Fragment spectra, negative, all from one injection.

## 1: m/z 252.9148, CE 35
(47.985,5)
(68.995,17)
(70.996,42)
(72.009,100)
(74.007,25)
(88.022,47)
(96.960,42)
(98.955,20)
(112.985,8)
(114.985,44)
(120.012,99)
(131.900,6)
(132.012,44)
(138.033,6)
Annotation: Unassigned. RT = 9.3 min

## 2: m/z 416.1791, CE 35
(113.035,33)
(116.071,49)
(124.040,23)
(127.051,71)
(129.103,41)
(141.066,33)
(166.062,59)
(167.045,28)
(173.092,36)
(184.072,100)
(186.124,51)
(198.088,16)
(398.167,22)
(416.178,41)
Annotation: C16H26N5O8-; most likely C16H27N5O8 as [M-H]-. No structure assigned. Likely class: Polypeptides. RT = 9.0 min.
Possible structures for C16H27N5O8 [M-H]- (probability): 0.14 CC(C)C(NC(=O)CNC(=O)CNC(=O)CNC(=O)C(N)CCC(=O)O)C(=O)O (in silico); 0.86 not listed
Peaks: 416.178 = C16H26N5O8- precursor; 398.167 = C16H24N5O7- (H2O lost); 198.088 = C8H12N3O3-; 186.124 = C8H16N3O2-; 184.072 = C7H10N3O3-; 173.092 = C7H13N2O3-; 167.045 = C7H7N2O3-; 166.062 = C7H8N3O2-; 141.066 = C6H9N2O2-; 129.103 = C6H13N2O-; 127.051 = C5H7N2O2-; 124.040 = C6H6NO2-; 116.071 = C5H10NO2-; 113.035 = C4H5N2O2-

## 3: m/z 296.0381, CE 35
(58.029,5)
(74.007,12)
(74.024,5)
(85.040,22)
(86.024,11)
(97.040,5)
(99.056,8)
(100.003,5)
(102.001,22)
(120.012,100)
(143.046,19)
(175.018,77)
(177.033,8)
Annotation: Tentative: Cystinylglycine (C8H15N3O5S2, [M-H]-), NC(CSSCC(N)C(=O)NCC(=O)O)C(=O)O, or a close isomer. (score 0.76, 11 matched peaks). RT = 9.4 min.
Peaks: 177.033 = C5H9N2O3S-; 175.018 = C5H7N2O3S-; 143.046 = C5H7N2O3-; 120.012 = C3H6NO2S-; 102.001 = C3H4NOS-; 100.003 = C3H2NO3-; 97.040 = C4H5N2O-; 86.024 = C3H4NO2-; 85.040 = C3H5N2O-; 74.007 = C2H4NS-

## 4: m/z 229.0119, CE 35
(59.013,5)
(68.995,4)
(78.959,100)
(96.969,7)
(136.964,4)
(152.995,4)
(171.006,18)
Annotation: C5H10O8P-; most likely C5H11O8P as [M-H]-. No structure assigned. RT = 9.1 min.
Possible structures for C5H11O8P [M-H]- (probability): 0.17 Ribose-5-phosphate, O=CC(O)C(O)C(O)COP(=O)(O)O; 0.05 O=C(CO)OC(CO)COP(=O)(O)O (in silico); 0.04 Ribose 5-phosphate, O=P(O)(O)OCC1OC(O)C(O)C1O; 0.74 not listed
Peaks: 171.006 = C3H8O6P- (C2H2O2 lost); 136.964 = C2H2O5P- (C3H8O3 lost); 96.969 = H2O4P-; 78.959 = O3P-; 59.013 = C2H3O2-

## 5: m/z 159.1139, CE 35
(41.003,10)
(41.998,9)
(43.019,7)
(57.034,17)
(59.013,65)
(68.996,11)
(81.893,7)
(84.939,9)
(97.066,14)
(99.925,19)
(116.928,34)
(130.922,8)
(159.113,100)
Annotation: C7H15N2O2-; most likely C7H16N2O2 as [M-H]-. No structure assigned. RT = 9.2 min.
Peaks: 159.113 = C7H15N2O2- precursor; 97.066 = C6H9O- (CH6N2O lost); 59.013 = C2H3O2-; 57.034 = C3H5O-; 43.019 = C2H3O-; 41.998 = CNO-; 41.003 = C2HO-

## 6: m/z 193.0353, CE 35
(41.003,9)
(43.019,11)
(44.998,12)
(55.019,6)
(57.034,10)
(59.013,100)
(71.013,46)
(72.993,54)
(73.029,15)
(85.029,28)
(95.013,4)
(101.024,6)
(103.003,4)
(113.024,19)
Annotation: [M-H]- of C6H10O7. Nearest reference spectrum 2,3,4,5-tetrahydroxy-6-oxohexanoic acid, O=CC(O)C(O)C(O)C(O)C(=O)O; the fit is partial, so an isomer is as likely. Alternative with the same formula: Glucuronic acid (O=C(O)C1OC(O)C(O)C(O)C1O). RT = 8.9 min.
Peaks: 113.024 = C5H5O3- (CH4O4 lost); 103.003 = C3H3O4- (C3H6O3 lost); 101.024 = C4H5O3- (C2H4O4 lost); 95.013 = C5H3O2- (CH6O5 lost); 85.029 = C4H5O2-; 73.029 = C3H5O2-; 72.993 = C2HO3-; 71.013 = C3H3O2-; 59.013 = C2H3O2-; 57.034 = C3H5O-; 55.019 = C3H3O-; 44.998 = CHO2-; 43.019 = C2H3O-; 41.003 = C2HO-

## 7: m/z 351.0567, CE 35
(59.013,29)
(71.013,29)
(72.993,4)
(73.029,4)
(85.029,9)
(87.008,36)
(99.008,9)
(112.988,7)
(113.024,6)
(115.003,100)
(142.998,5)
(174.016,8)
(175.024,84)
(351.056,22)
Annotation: Ion formula C12H15O12-; adduct and structure open. RT = 9.1 min.
Peaks: 351.056 = C12H15O12- precursor; 175.024 = C6H7O6-; 142.998 = C5H3O5-; 115.003 = C4H3O4-; 113.024 = C5H5O3-; 112.988 = C4HO4-; 99.008 = C4H3O3-; 87.008 = C3H3O3-; 85.029 = C4H5O2-; 73.029 = C3H5O2-; 72.993 = C2HO3-; 71.013 = C3H3O2-; 59.013 = C2H3O2-

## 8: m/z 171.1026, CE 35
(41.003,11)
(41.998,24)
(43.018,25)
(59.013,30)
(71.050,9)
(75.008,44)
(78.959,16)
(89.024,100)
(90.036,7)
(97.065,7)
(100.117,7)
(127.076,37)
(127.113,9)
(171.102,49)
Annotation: Ion formula C9H15O3-; adduct and structure open. RT = 9.7 min.
Peaks: 171.102 = C9H15O3- precursor; 127.113 = C8H15O- (CO2 lost); 127.076 = C7H11O2- (C2H4O lost); 97.065 = C6H9O- (C3H6O2 lost); 89.024 = C3H5O3- (C6H10 lost); 75.008 = C2H3O3- (C7H12 lost); 71.050 = C4H7O-; 59.013 = C2H3O2-; 43.018 = C2H3O-; 41.003 = C2HO-

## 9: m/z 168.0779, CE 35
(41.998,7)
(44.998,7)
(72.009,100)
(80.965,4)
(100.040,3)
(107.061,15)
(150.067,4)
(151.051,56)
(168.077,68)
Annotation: Ion formula C7H10N3O2-; adduct and structure open. Likely class: Carboxylic acids and derivatives. RT = 8.9 min.
Peaks: 168.077 = C7H10N3O2- precursor; 151.051 = C7H7N2O2- (NH3 lost); 150.067 = C7H8N3O- (H2O lost); 107.061 = C6H7N2- (CH3NO2 lost); 72.009 = C2H2NO2- (C5H8N2 lost); 44.998 = CHO2-; 41.998 = CNO-

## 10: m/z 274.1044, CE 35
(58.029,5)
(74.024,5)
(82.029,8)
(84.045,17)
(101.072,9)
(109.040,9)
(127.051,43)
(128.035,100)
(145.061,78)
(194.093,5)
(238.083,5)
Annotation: Ion formula C10H16N3O6-; adduct and structure open. RT = 9.2 min.
Peaks: 238.083 = C10H12N3O4- (2 H2O lost); 194.093 = C9H12N3O2- (CH4O4 lost); 145.061 = C5H9N2O3-; 128.035 = C5H6NO3-; 127.051 = C5H7N2O2-; 109.040 = C5H5N2O-; 101.072 = C4H9N2O-; 84.045 = C4H6NO-; 82.029 = C4H4NO-; 74.024 = C2H4NO2-; 58.029 = C2H4NO-

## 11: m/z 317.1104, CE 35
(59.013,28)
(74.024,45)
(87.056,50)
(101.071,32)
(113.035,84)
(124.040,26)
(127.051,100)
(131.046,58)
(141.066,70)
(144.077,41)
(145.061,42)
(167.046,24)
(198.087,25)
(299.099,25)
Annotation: C11H17N4O7-; most likely C11H18N4O7 as [M-H]-. No structure assigned. RT = 9.2 min.
Possible structures for C11H18N4O7 [M-H]- (probability): 0.15 NC(CCC(=O)O)C(=O)NCC(=O)NCC(=O)NCC(=O)O (in silico); 0.85 not listed
Peaks: 299.099 = C11H15N4O6- (H2O lost); 198.087 = C8H12N3O3-; 167.046 = C7H7N2O3-; 145.061 = C5H9N2O3-; 144.077 = C5H10N3O2-; 141.066 = C6H9N2O2-; 131.046 = C4H7N2O3-; 127.051 = C5H7N2O2-; 124.040 = C6H6NO2-; 113.035 = C4H5N2O2-; 101.071 = C4H9N2O-; 87.056 = C3H7N2O-; 74.024 = C2H4NO2-; 59.013 = C2H3O2-

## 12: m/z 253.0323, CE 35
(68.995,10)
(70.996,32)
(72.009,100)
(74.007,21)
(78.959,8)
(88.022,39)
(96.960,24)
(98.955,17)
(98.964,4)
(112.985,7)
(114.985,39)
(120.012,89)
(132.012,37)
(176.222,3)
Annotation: Ion formula C7H13N2O4S2-; adduct and structure open. RT = 9.3 min.
Peaks: 132.012 = C4H6NO2S-; 120.012 = C3H6NO2S-; 114.985 = C4H3O2S-; 96.960 = HO4S-; 88.022 = C3H6NS-; 74.007 = C2H4NS-; 72.009 = C2H2NO2-; 70.996 = C3H3S-

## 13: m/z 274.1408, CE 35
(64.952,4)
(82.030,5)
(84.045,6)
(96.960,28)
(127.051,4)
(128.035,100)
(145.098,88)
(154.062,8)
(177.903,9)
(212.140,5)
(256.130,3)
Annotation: Ion formula C11H20N3O5-; adduct and structure open. RT = 9.4 min.
Peaks: 154.062 = C6H8N3O2-; 145.098 = C6H13N2O2-; 128.035 = C5H6NO3-; 127.051 = C5H7N2O2-; 84.045 = C4H6NO-; 82.030 = C4H4NO-

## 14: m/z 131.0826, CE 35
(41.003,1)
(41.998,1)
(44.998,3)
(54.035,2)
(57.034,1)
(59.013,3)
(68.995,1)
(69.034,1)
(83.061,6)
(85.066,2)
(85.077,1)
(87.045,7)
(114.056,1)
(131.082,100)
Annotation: Ion formula C5H11N2O2-; adduct and structure open. RT = 9.3 min.
Peaks: 131.082 = C5H11N2O2- precursor; 114.056 = C5H8NO2- (NH3 lost); 87.045 = C4H7O2- (CH4N2 lost); 85.077 = C4H9N2- (CH2O2 lost); 83.061 = C4H7N2- (CH4O2 lost); 69.034 = C4H5O- (CH6N2O lost); 59.013 = C2H3O2- (C3H8N2 lost); 57.034 = C3H5O- (C2H6N2O lost); 54.035 = C3H4N- (C2H7NO2 lost); 44.998 = CHO2- (C4H10N2 lost); 41.998 = CNO- (C4H11NO lost); 41.003 = C2HO- (C3H10N2O lost)

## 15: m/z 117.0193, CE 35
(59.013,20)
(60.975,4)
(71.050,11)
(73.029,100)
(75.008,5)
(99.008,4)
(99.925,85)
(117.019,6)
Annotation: Ion formula C4H5O4-; adduct and structure open. RT = 8.9 min.
Peaks: 117.019 = C4H5O4- precursor; 75.008 = C2H3O3- (C2H2O lost); 73.029 = C3H5O2- (CO2 lost); 59.013 = C2H3O2- (C2H2O2 lost)

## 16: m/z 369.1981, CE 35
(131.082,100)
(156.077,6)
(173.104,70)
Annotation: Ion formula C12H26N8NaO4-; adduct and structure open. Another ion of the same compound would help confirm this. RT = 9.2 min.
Peaks: 173.104 = C6H13N4O2-; 156.077 = C6H10N3O2-; 131.082 = C5H11N2O2-

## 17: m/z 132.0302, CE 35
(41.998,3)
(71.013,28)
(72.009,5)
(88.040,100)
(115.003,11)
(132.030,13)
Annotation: C4H7NO4, seen as [M-H]-; assigned to Aspartic acid, NC(CC(=O)O)C(=O)O. RT = 9.0 min.
Possible structures for C4H7NO4 [M-H]- (probability): 0.97 Aspartic acid, NC(CC(=O)O)C(=O)O; 0.03 not listed
Peaks: 132.030 = C4H6NO4- precursor; 115.003 = C4H3O4- (NH3 lost); 88.040 = C3H6NO2- (CO2 lost); 72.009 = C2H2NO2- (C2H4O2 lost); 71.013 = C3H3O2- (CH3NO2 lost)

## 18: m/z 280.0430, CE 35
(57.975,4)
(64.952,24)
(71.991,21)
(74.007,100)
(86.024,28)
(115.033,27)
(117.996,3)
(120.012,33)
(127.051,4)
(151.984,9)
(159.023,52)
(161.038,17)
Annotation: Ion formula C8H14N3O4S2-; adduct and structure open. RT = 9.2 min.
Peaks: 161.038 = C5H9N2O2S-; 159.023 = C5H7N2O2S-; 151.984 = C3H6NO2S2-; 127.051 = C5H7N2O2-; 120.012 = C3H6NO2S-; 115.033 = C4H7N2S-; 86.024 = C3H4NO2-; 74.007 = C2H4NS-; 71.991 = C2H2NS-; 64.952 = HS2-; 57.975 = CNS-

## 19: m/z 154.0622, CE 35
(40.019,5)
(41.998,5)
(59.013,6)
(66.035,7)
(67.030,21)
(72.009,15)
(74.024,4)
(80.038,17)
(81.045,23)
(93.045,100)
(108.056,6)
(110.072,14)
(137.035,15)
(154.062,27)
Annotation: histidine, C6H9N3O2, [M-H]-, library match (level 2). SMILES NC(Cc1cnc[nH]1)C(=O)O. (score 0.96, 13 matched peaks). RT = 9.0 min.
Peaks: 154.062 = C6H8N3O2- precursor; 137.035 = C6H5N2O2- (NH3 lost); 110.072 = C5H8N3- (CO2 lost); 108.056 = C5H6N3- (CH2O2 lost); 93.045 = C5H5N2- (CH3NO2 lost); 81.045 = C4H5N2- from *Cc1cnc[nH]1; 80.038 = C4H4N2-•; 74.024 = C2H4NO2- glycinate; 72.009 = C2H2NO2- (C4H6N2 lost); 67.030 = C3H3N2- (C3H5NO2 lost); 66.035 = C4H4N- (C2H4N2O2 lost)

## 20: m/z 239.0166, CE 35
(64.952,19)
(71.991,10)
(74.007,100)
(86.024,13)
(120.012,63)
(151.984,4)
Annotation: Putatively Cystine (C6H12N2O4S2, [M-H]-): NC(CSSCC(N)C(=O)O)C(=O)O. RT = 9.4 min.
Peaks: 151.984 = C3H6NO2S2- (C3H5NO2 lost); 120.012 = C3H6NO2S-; 86.024 = C3H4NO2-; 74.007 = C2H4NS-; 71.991 = C2H2NS-; 64.952 = HS2-

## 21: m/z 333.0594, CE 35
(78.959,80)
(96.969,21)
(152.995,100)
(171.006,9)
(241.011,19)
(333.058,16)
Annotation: C9H18O11P-; most likely C9H19O11P as [M-H]-. No structure assigned. RT = 9.2 min.
Possible structures for C9H19O11P [M-H]- (probability): 0.49 Glycerylphosphoinositol, O=P(O)(OCC(O)CO)OC1C(O)C(O)C(O)C(O)C1O; 0.07 O=P(O)(OCC(O)CO)OC1OC(CO)C(O)C(O)C1O; 0.03 O=P(O)(OC(CO)CO)OC1C(O)C(O)C(O)C(O)C1O (in silico); 0.41 not listed
Peaks: 333.058 = C9H18O11P- precursor; 241.011 = C6H10O8P- (C3H8O3 lost); 171.006 = C3H8O6P-; 152.995 = C3H6O5P-; 96.969 = H2O4P-; 78.959 = O3P-

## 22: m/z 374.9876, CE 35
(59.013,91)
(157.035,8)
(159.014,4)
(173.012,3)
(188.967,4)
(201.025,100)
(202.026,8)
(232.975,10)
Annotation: Level 4: C9H12O14S | [M-H]-. RT = 9.9 min.
Peaks: 232.975 = C7H5O7S-; 59.013 = C2H3O2-

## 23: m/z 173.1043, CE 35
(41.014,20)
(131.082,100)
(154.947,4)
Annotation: Ion formula C6H13N4O2-; adduct and structure open. RT = 9.2 min.
Peaks: 131.082 = C5H11N2O2- (CH2N2 lost)

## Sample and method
Organism: Homo sapiens
Mass spectrometer: Thermo Orbitrap Fusion Lumos Tribrid
Preparation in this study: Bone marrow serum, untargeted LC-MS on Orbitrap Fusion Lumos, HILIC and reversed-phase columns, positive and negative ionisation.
This injection: time: day 28 after CAR T infusion; clinical group: leukemia, long-term responder to CD19 CAR T therapy; material: bone marrow serum; treatment: CD19 CAR T cell therapy; method: HILIC negative
Title: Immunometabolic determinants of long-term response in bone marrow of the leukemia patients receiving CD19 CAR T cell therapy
